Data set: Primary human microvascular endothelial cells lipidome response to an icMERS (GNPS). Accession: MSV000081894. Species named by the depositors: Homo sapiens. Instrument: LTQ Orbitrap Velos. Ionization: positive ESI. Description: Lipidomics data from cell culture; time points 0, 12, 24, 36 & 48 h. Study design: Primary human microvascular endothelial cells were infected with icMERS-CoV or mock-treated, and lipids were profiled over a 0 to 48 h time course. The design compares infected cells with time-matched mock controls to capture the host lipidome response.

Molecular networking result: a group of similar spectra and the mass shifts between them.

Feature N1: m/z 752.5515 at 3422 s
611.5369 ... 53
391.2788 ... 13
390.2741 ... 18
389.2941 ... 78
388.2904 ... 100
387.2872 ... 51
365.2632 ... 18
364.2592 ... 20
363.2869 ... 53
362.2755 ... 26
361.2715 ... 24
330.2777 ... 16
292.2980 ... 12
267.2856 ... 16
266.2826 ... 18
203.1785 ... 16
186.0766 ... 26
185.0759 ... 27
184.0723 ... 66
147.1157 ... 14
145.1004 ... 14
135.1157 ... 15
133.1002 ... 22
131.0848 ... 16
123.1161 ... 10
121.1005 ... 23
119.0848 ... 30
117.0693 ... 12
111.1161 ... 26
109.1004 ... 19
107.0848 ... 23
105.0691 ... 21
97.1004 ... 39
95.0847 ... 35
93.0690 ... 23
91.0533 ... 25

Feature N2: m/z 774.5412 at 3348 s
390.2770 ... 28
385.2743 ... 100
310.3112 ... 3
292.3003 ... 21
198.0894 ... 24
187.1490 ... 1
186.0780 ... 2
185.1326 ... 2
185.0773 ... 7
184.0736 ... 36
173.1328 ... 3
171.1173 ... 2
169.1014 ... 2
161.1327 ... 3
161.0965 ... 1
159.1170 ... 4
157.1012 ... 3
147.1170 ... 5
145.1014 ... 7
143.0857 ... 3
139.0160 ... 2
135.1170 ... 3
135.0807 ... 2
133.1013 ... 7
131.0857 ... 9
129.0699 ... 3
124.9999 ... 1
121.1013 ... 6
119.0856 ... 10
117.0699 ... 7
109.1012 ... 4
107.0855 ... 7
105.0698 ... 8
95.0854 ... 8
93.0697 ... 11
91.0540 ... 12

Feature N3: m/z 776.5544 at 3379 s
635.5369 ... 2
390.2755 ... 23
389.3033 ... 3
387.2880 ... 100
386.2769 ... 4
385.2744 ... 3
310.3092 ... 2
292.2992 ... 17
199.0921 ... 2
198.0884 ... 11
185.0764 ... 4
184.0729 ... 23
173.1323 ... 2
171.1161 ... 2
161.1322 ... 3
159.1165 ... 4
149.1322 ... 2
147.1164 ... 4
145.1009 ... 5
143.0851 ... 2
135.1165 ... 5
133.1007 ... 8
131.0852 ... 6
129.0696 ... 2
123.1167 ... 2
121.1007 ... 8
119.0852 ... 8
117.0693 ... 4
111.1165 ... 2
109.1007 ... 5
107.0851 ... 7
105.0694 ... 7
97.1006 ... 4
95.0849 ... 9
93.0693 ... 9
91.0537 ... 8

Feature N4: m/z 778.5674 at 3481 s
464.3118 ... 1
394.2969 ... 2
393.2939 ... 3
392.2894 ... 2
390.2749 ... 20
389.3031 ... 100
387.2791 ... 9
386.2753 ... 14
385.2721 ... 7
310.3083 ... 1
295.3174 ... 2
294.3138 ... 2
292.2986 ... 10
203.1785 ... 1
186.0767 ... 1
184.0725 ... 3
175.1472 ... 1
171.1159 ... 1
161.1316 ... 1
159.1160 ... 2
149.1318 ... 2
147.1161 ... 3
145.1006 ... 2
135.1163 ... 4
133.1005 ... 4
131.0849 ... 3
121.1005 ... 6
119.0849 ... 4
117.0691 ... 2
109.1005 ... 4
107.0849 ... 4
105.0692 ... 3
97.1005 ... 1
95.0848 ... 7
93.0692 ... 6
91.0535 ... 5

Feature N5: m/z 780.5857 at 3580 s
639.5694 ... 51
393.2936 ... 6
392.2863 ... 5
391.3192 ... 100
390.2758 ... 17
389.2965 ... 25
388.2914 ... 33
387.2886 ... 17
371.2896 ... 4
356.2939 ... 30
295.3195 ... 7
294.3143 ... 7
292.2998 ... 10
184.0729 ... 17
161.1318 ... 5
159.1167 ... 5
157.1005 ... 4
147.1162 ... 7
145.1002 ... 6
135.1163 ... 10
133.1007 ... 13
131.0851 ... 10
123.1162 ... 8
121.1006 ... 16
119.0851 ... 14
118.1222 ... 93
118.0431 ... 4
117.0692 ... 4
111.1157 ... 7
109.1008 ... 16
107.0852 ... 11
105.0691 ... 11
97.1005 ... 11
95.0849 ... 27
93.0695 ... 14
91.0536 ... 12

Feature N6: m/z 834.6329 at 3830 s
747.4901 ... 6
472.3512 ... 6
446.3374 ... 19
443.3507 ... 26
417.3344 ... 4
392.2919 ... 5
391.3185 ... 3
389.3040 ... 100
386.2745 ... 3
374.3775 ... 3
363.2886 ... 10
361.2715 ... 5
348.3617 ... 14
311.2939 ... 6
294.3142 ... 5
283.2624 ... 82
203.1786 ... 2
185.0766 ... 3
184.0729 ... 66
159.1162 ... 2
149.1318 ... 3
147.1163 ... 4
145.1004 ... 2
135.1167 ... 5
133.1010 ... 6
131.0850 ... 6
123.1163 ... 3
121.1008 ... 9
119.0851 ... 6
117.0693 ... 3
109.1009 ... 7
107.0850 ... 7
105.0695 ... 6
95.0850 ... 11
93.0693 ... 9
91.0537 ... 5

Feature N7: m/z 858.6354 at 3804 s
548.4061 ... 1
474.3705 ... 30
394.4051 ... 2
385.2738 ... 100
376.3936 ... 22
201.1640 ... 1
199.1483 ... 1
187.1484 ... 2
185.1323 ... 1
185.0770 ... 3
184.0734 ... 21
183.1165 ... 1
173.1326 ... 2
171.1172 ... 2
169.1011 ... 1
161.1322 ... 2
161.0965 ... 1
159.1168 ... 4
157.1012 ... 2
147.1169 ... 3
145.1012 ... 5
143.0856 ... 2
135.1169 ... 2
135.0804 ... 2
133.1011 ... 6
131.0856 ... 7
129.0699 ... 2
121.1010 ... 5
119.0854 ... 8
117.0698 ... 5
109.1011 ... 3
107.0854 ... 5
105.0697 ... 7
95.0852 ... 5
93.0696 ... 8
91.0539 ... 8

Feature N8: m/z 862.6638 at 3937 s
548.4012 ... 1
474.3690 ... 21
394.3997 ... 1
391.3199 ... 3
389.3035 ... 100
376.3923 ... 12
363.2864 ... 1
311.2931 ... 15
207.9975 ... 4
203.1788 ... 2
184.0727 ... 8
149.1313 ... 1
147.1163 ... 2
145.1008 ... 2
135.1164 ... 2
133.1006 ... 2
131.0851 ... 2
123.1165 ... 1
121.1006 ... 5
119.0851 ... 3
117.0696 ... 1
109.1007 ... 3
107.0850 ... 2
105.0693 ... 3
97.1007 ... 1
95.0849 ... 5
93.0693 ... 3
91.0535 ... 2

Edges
N2 to N3: +2.0132, +H2
N3 to N4: +2.0130, +H2
N2 to N7: +84.0942, +C6H12
N4 to N8: +84.0964, +C6H12
N4 to N5: +2.0182, +H2
N6 to N8: +28.0309, +C2H4
N1 to N5: +28.0342, +C2H4

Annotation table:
N3: C45H78NO7P, [M+H]+: PE O-40:7 or an isomer (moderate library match).
N2: Composition C45H77NO7P+; not identified further.
N4: Composition C45H81NO7P+; not identified further.
N7: Composition C51H89NO7P+; not identified further. Class: Glycerophospholipids.
N8: Fragments: 389.3035 C25H41O3+, 376.3923 C26H50N+, 311.2931 C20H39O2+, 184.0727 C5H15NO4P+, 121.1006 C9H13+, 95.0849 C7H11+. Composition C51H93NO7P+; not identified further.
N5: Composition C45H83NO7P+; not identified further.
N6: Composition C49H89NO7P+; not identified further.
N1: Formula only (level 4): ion C43H79NO7P+; adduct uncertain.
